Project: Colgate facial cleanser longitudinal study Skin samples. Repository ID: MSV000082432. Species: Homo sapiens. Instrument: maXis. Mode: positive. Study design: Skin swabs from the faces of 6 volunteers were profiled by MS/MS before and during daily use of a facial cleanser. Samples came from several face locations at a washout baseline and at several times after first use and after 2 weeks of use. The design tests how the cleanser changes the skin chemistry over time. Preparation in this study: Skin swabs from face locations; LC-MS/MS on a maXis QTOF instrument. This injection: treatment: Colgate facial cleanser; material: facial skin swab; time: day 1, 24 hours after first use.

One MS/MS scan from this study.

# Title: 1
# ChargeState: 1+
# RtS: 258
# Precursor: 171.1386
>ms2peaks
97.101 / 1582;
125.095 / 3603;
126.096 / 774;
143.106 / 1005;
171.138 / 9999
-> Likely formula C10H18O2 ([M+H]+, ion C10H19O2+). Confidence 0.94.
Fragment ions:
171.138 C10H19O2+ precursor
143.106 C8H15O2+ (C2H4 lost)
125.095 C8H13O+ (C2H6O lost)
97.101 C7H13+ (C3H6O2 lost)
